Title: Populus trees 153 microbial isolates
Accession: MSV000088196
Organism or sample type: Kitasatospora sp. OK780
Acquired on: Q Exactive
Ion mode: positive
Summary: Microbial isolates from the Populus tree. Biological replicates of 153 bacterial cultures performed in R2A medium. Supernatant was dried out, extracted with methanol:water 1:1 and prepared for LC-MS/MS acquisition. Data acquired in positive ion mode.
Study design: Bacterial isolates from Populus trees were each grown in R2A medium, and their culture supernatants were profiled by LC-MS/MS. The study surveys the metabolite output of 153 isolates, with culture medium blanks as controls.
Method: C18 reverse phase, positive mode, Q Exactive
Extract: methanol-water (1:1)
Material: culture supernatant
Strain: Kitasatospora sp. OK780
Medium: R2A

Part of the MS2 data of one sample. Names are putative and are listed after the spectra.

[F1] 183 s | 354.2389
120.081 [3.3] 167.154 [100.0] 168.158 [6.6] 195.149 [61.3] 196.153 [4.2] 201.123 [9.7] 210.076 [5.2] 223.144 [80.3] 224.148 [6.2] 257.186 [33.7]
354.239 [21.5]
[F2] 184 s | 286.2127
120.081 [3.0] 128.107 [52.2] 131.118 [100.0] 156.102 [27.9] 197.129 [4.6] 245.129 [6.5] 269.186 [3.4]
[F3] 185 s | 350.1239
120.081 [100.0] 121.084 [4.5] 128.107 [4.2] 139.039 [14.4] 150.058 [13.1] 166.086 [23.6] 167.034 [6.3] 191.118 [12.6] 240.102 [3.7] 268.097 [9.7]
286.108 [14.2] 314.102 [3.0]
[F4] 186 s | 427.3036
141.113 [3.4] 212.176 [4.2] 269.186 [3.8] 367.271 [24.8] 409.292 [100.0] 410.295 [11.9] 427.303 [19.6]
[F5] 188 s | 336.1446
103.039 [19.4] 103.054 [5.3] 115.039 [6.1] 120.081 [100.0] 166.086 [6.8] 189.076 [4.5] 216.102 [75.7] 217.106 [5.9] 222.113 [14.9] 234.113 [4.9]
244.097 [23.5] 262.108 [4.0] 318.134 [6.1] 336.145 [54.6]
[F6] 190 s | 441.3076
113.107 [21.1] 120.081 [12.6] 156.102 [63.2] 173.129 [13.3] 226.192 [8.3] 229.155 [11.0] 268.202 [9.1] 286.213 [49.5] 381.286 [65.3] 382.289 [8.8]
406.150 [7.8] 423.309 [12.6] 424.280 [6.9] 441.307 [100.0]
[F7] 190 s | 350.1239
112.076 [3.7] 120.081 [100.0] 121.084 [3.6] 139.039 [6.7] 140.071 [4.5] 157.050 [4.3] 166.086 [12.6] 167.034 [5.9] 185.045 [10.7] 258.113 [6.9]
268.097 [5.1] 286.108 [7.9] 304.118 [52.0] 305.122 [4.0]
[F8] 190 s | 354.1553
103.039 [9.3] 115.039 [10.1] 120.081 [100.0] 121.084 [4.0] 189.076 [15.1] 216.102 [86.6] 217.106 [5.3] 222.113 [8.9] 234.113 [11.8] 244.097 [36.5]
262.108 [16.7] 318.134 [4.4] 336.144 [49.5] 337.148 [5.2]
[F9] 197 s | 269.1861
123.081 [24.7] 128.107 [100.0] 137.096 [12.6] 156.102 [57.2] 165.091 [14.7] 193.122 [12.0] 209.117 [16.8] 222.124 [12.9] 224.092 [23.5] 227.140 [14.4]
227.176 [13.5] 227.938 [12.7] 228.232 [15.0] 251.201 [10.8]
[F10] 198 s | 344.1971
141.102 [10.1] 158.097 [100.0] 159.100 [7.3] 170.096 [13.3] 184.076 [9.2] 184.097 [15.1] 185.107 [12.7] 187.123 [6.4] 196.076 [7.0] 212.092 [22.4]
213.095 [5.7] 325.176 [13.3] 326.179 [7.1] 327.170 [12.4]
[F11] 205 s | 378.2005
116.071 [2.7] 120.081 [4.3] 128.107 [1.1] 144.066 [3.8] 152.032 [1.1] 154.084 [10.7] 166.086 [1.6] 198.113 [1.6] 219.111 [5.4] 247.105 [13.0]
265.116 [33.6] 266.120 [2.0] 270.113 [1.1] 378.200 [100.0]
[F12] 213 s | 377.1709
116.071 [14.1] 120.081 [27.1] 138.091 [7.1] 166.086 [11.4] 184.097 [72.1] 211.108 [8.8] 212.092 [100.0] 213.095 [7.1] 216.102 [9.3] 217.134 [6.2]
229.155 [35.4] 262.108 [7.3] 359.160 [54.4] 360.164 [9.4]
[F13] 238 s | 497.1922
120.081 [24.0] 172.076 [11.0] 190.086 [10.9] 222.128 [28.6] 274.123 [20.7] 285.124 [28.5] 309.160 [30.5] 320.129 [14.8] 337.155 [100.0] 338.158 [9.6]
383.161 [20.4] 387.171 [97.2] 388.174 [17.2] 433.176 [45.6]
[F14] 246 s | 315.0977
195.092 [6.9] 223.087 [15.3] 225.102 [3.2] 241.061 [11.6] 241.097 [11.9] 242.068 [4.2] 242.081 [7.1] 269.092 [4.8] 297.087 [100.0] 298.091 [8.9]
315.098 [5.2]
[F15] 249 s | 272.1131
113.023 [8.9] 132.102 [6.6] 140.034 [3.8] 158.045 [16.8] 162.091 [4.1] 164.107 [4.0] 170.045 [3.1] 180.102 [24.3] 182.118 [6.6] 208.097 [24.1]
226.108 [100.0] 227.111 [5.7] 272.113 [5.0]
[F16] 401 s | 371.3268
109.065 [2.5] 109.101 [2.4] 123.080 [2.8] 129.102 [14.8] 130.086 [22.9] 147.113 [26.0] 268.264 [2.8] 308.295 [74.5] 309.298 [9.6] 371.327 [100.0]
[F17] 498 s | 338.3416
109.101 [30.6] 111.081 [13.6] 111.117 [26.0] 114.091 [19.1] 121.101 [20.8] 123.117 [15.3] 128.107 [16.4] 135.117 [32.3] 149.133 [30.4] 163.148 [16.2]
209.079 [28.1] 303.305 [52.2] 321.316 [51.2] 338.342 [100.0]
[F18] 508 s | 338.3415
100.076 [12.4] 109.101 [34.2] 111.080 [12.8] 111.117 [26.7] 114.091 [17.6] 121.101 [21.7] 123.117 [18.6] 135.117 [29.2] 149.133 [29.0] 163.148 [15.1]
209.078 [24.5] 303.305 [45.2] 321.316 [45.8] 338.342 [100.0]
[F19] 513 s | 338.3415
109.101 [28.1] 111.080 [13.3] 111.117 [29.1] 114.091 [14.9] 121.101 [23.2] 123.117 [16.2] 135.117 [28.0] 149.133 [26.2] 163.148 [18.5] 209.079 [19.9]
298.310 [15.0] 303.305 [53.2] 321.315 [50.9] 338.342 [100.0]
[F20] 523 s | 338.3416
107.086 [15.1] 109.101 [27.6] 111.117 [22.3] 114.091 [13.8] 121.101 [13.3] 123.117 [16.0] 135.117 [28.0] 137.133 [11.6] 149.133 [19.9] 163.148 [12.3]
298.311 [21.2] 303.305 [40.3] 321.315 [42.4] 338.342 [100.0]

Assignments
F1 (354.2389): C18H32N3O4+; most likely C18H31N3O4 as [M+H]+. No structure assigned.
Fragment ions: m/z 167.154 C10H19N2+; m/z 195.149 C11H19N2O+; m/z 201.123 C9H17N2O3+; m/z 210.076 C10H12NO4+; m/z 223.144 C12H19N2O2+; m/z 257.186 C13H25N2O3+ (loss of C5H7NO); m/z 354.239 precursor
F2 (286.2127): Ion formula C14H28N3O3+; adduct and structure open.
Fragment ions: m/z 128.107 C7H14NO+; m/z 131.118 C6H15N2O+; m/z 156.102 C8H14NO2+; m/z 197.129 C10H17N2O2+ (loss of C4H11NO)
F3 (350.1239): C17H20NO7+; most likely C17H19NO7 as [M+H]+. No structure assigned. Class: Carboxylic acids and derivatives.
Fragment ions: m/z 128.107 C7H14NO+; m/z 139.039 C7H7O3+; m/z 166.086 C9H12NO2+; m/z 167.034 C8H7O4+; m/z 268.097 C16H14NO3+ (loss of CH6O4); m/z 286.108 C16H16NO4+ (loss of CH2O2 + H2O)
F4 (427.3036): Level 3: C20H38N6O4 | [M+H]+ | leupeptin or isomer | CC(=O)NC(CC(C)C)C(=O)NC(CC(C)C)C(=O)NC(C=O)CCCN=C(N)N.
Fragment ions: m/z 141.113 C6H13N4+; m/z 212.176 C11H22N3O+; m/z 269.186 C14H25N2O3+; m/z 367.271 C19H35N4O3+ (loss of CH4N2O); m/z 409.292 C20H37N6O3+ (loss of H2O); m/z 427.303 precursor
F5 (336.1446): Ion formula C17H22NO6+; adduct and structure open.
Fragment ions: m/z 103.039 C4H7O3+; m/z 103.054 C8H7+; m/z 115.039 C5H7O3+; m/z 166.086 C9H12NO2+; m/z 189.076 C8H13O5+; m/z 216.102 C13H14NO2+; m/z 222.113 C12H16NO3+; m/z 234.113 C13H16NO3+; m/z 244.097 C14H14NO3+ (loss of C3H8O3); m/z 318.134 C17H20NO5+ (loss of H2O); m/z 336.145 precursor
F6 (441.3076): Ion formula probably C22H41N4O5+.
Fragment ions: m/z 113.107 C6H13N2+; m/z 156.102 C8H14NO2+; m/z 173.129 C8H17N2O2+; m/z 226.192 C12H24N3O+; m/z 229.155 C11H21N2O3+; m/z 268.202 C14H26N3O2+; m/z 286.213 C14H28N3O3+; m/z 381.286 C20H37N4O3+ (loss of C2H4O2); m/z 424.280 C22H38N3O5+ (loss of NH3); m/z 441.307 precursor
F7 (350.1239): C17H20NO7+; most likely C17H19NO7 as [M+H]+. No structure assigned. Class: Carboxylic acids and derivatives.
Fragment ions: m/z 139.039 C7H7O3+; m/z 140.071 C7H10NO2+; m/z 157.050 C7H9O4+; m/z 166.086 C9H12NO2+; m/z 167.034 C8H7O4+; m/z 185.045 C8H9O5+; m/z 258.113 C15H16NO3+ (loss of C2H4O4); m/z 268.097 C16H14NO3+ (loss of CH6O4); m/z 286.108 C16H16NO4+ (loss of CH2O2 + H2O); m/z 304.118 C16H18NO5+ (loss of CH2O2)
F8 (354.1553): C17H24NO7+; most likely C17H23NO7 as [M+H]+. No structure assigned. Class: Carboxylic acids and derivatives.
Fragment ions: m/z 103.039 C4H7O3+; m/z 115.039 C5H7O3+; m/z 189.076 C8H13O5+; m/z 216.102 C13H14NO2+; m/z 222.113 C12H16NO3+; m/z 234.113 C13H16NO3+; m/z 244.097 C14H14NO3+; m/z 262.108 C14H16NO4+ (loss of C3H8O3); m/z 318.134 C17H20NO5+ (loss of 2 H2O); m/z 336.144 C17H22NO6+ (loss of H2O)
F9 (269.1861): Ion formula C14H25N2O3+; adduct and structure open. This ion alone may not settle the call.
Fragment ions: m/z 123.081 C8H11O+; m/z 128.107 C7H14NO+; m/z 137.096 C9H13O+; m/z 156.102 C8H14NO2+; m/z 165.091 C10H13O2+; m/z 193.122 C12H17O2+ (loss of C2H8N2O); m/z 209.117 C12H17O3+ (loss of C2H8N2); m/z 227.140 C11H19N2O3+ (loss of C3H6); m/z 227.176 C12H23N2O2+ (loss of C2H2O)
F10 (344.1971): C19H26N3O3+; most likely C19H25N3O3 as [M+H]+. No structure assigned.
Fragment ions: m/z 141.102 C7H13N2O+; m/z 158.097 C11H12N+; m/z 170.096 C12H12N+; m/z 184.076 C12H10NO+; m/z 184.097 C9H14NO3+; m/z 185.107 C12H13N2+; m/z 187.123 C12H15N2+; m/z 196.076 C13H10NO+; m/z 327.170 C19H23N2O3+ (loss of NH3)
F11 (378.2005): C17H29N3NaO5+; most likely C17H29N3O5 as [M+Na]+. No structure assigned.
Structure candidates for C17H29N3O5 [M+Na]+, most likely first: CC(C)CC(NC(=O)C(CC(C)C)NC(=O)C1CCC(=O)N1)C(=O)O (in silico): 5%; CCC(C)C(NC(=O)C1CCC(=O)N1)C(=O)NC(CC(C)C)C(=O)O (in silico): 4%; CCC(C)C(NC(=O)C(NC(=O)C1CCC(=O)N1)C(C)CC)C(=O)O (in silico): 3%; CCC(C)C(NC(=O)C(CC(C)C)NC(=O)C1CCC(=O)N1)C(=O)O (in silico): 3%; none of these: 85%
Fragment ions: m/z 116.071 C5H10NO2+; m/z 144.066 C6H10NO3+; m/z 154.084 C6H13NNaO2+; m/z 166.086 C9H12NO2+; m/z 198.113 C10H16NO3+; m/z 219.111 C10H16N2NaO2+; m/z 247.105 C11H16N2NaO3+; m/z 265.116 C11H18N2NaO4+; m/z 378.200 precursor
F12 (377.1709): C19H25N2O6+; most likely C19H24N2O6 as [M+H]+. No structure assigned. Class: Carboxylic acids and derivatives.
Structure candidates for C19H24N2O6 [M+H]+, most likely first: O=C(O)CCCC(=O)N1CCCC1C(=O)NC(Cc1ccccc1)C(=O)O (in silico): 16%; none of these: 84%
Fragment ions: m/z 116.071 C5H10NO2+; m/z 138.091 C8H12NO+; m/z 166.086 C9H12NO2+; m/z 184.097 C9H14NO3+; m/z 211.108 C10H15N2O3+; m/z 212.092 C10H14NO4+; m/z 216.102 C13H14NO2+; m/z 217.134 C13H17N2O+; m/z 229.155 C11H21N2O3+; m/z 262.108 C14H16NO4+; m/z 359.160 C19H23N2O5+ (loss of H2O)
F13 (497.1922): Ion formula C26H29N2O8+; adduct and structure open.
Fragment ions: m/z 172.076 C11H10NO+; m/z 190.086 C11H12NO2+; m/z 222.128 C16H16N+; m/z 274.123 C19H16NO+; m/z 285.124 C16H17N2O3+; m/z 309.160 C19H21N2O2+; m/z 320.129 C20H18NO3+; m/z 337.155 C20H21N2O3+; m/z 383.161 C21H23N2O5+; m/z 387.171 C24H23N2O3+; m/z 433.176 C25H25N2O5+ (loss of CH2O2 + H2O)
F14 (315.0977): C16H15N2O5+; most likely C16H14N2O5 as [M+H]+. No structure assigned.
Fragment ions: m/z 195.092 C13H11N2+; m/z 223.087 C14H11N2O+ (loss of C2H4O4); m/z 241.061 C13H9N2O3+ (loss of C3H6O2); m/z 241.097 C14H13N2O2+ (loss of C2H2O3); m/z 242.081 C14H12NO3+ (loss of C2H3NO2); m/z 269.092 C15H13N2O3+ (loss of CH2O2); m/z 297.087 C16H13N2O4+ (loss of H2O); m/z 315.098 precursor
F15 (272.1131): C12H18NO6+; most likely C12H17NO6 as [M+H]+. No structure assigned. Class: Carboxylic acids and derivatives.
Fragment ions: m/z 113.023 C5H5O3+; m/z 132.102 C6H14NO2+; m/z 158.045 C6H8NO4+; m/z 162.091 C10H12NO+; m/z 180.102 C10H14NO2+ (loss of C2H4O4); m/z 182.118 C10H16NO2+ (loss of C2H2O4); m/z 208.097 C11H14NO3+ (loss of CH2O2 + H2O); m/z 226.108 C11H16NO4+ (loss of CH2O2); m/z 272.113 precursor
F16 (371.3268): Ion formula C21H43N2O3+; adduct and structure open.
Fragment ions: m/z 130.086 C6H12NO2+; m/z 147.113 C6H15N2O2+; m/z 308.295 C20H38NO+ (loss of CH5NO2); m/z 371.327 precursor
F17 (338.3416): Level 3: C22H43NO | [M+H]+ | FA 22:1 amide or isomer.
Fragment ions: m/z 109.101 C8H13+; m/z 111.117 C8H15+; m/z 114.091 C6H12NO+; m/z 121.101 C9H13+; m/z 123.117 C9H15+; m/z 128.107 C7H14NO+; m/z 135.117 C10H15+; m/z 149.133 C11H17+; m/z 163.148 C12H19+; m/z 303.305 C22H39+ (loss of H2O + NH3); m/z 321.316 C22H41O+ (loss of NH3); m/z 338.342 precursor
F18 (338.3415): Level 3: C22H43NO | [M+H]+ | FA 22:1 amide or isomer.
Fragment ions: m/z 100.076 C5H10NO+; m/z 109.101 C8H13+; m/z 111.117 C8H15+; m/z 114.091 C6H12NO+; m/z 121.101 C9H13+; m/z 123.117 C9H15+; m/z 135.117 C10H15+; m/z 149.133 C11H17+; m/z 163.148 C12H19+; m/z 303.305 C22H39+ (loss of H2O + NH3); m/z 321.316 C22H41O+ (loss of NH3); m/z 338.342 precursor
F19 (338.3415): C22H43NO, [M+H]+: FA 22:1 amide or an isomer (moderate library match). The chain is known only by its carbons and double bonds.
Fragment ions: m/z 109.101 C8H13+; m/z 111.117 C8H15+; m/z 114.091 C6H12NO+; m/z 121.101 C9H13+; m/z 123.117 C9H15+; m/z 135.117 C10H15+; m/z 149.133 C11H17+; m/z 163.148 C12H19+; m/z 303.305 C22H39+ (loss of H2O + NH3); m/z 321.315 C22H41O+ (loss of NH3); m/z 338.342 precursor
F20 (338.3416): Tentative: FA 22:1 amide (C22H43NO, [M+H]+).
Fragment ions: m/z 107.086 C8H11+; m/z 109.101 C8H13+; m/z 111.117 C8H15+; m/z 114.091 C6H12NO+; m/z 121.101 C9H13+; m/z 123.117 C9H15+; m/z 135.117 C10H15+; m/z 137.133 C10H17+; m/z 149.133 C11H17+; m/z 163.148 C12H19+; m/z 303.305 C22H39+ (loss of H2O + NH3); m/z 321.315 C22H41O+ (loss of NH3); m/z 338.342 precursor
